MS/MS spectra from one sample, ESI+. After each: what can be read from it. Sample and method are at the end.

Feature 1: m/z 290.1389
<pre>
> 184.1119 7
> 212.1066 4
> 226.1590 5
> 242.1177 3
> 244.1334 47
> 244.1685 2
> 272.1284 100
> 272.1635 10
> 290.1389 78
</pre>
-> Fragment formulas: 272.1284 C16H18NO3+, 244.1334 C15H18NO2+, 184.1119 C13H14N+. C16H20NO4+; most likely C16H19NO4 as [M+H]+. No structure assigned. Elutes at 2.8 min.
Chance of each structure for C16H19NO4 [M+H]+: CC12CC34C5CCCN3C(=O)C=CC4(O)C1CC5OC2=O 0.06; CCCCC1(O)C(=O)N(C)c2ccccc2C1=CC(=O)O 0.04; 2-(1-butylindol-3-yl)butanedioic acid, CCCCn1cc(C(CC(=O)O)C(=O)O)c2ccccc21 0.04; none of these 0.86

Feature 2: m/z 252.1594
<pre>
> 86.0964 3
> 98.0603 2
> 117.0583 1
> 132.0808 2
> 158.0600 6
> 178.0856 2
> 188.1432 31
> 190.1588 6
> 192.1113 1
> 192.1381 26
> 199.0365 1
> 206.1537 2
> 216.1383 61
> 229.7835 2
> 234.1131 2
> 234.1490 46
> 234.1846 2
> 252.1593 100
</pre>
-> C14H22NO3+; most likely C14H21NO3 as [M+H]+. No structure assigned. Elutes at 2.5 min.

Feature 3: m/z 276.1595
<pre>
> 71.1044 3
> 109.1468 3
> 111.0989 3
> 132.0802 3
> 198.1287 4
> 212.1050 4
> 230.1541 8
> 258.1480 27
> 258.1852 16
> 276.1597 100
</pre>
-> Fragments: 258.1480 C16H20NO2+, 230.1541 C15H20NO+, 132.0802 C9H10N+. Ion formula C16H22NO3+; adduct and structure open. Elutes at 2.8 min.
Chance of each structure for C16H21NO3 [M+H]+: Annotine, CC12CC34C5CCCN3CC=CC4(O)C1CC5OC2=O 0.17; none of these 0.83

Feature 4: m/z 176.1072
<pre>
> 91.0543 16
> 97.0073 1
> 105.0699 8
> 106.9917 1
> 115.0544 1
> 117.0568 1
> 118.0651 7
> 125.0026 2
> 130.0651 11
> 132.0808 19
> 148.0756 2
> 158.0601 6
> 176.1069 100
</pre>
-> Peaks explained: 148.0756 C9H10NO+, 132.0808 C9H10N+, 130.0651 C9H8N+, 118.0651 C8H8N+, 105.0699 C8H9+, 91.0543 C7H7+. Ion formula C11H14NO+; adduct and structure open. Elutes at 2.7 min.

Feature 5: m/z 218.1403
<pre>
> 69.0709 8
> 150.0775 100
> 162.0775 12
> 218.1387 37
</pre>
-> C11H16N5+; most likely C11H15N5 as [M+H]+. No structure assigned. Elutes at 2.6 min.
Chance of each structure for C11H15N5 [M+H]+: 9-methyl-N-(3-methylbut-2-enyl)purin-6-amine, CC(C)=CCNc1ncnc2c1ncn2C 0.38; CC(C)=CCNc1ncnc2c1cnn2C 0.17; N-methyl-N-(3-methylbut-2-enyl)-7H-purin-6-amine, CC(C)=CCN(C)c1ncnc2nc[nH]c12 0.04; 7-methyl-N-(3-methylbut-2-enyl)purin-6-amine, CC(C)=CCNc1ncnc2ncn(C)c12 0.03; none of these 0.38

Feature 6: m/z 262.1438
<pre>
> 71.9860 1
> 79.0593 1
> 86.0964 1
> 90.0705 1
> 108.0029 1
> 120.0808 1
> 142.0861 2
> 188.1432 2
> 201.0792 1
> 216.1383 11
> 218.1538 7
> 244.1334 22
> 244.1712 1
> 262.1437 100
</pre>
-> Fragment formulas: 244.1334 C15H18NO2+, 218.1538 C14H20NO+, 216.1383 C14H18NO+. C15H20NO3+; most likely C15H19NO3 as [M+H]+. No structure assigned. Elutes at 2.5 min.

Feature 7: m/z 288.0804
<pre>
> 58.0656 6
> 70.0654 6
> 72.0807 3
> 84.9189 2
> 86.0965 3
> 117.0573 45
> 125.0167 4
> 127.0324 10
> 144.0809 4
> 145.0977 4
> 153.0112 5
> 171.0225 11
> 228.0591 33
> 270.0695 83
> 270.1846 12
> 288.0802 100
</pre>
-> C14H14N3O2S+; most likely C14H13N3O2S as [M+H]+. No structure assigned. Elutes at 2.8 min.

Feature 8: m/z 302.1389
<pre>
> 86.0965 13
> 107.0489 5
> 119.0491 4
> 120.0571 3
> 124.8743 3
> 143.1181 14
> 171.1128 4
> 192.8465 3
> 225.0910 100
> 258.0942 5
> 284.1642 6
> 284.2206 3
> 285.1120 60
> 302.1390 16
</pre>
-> Ion formula C17H20NO4+; adduct and structure open. Elutes at 2.8 min.

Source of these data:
Source given for the study: environmental samples
MS platform: Q Exactive
Method: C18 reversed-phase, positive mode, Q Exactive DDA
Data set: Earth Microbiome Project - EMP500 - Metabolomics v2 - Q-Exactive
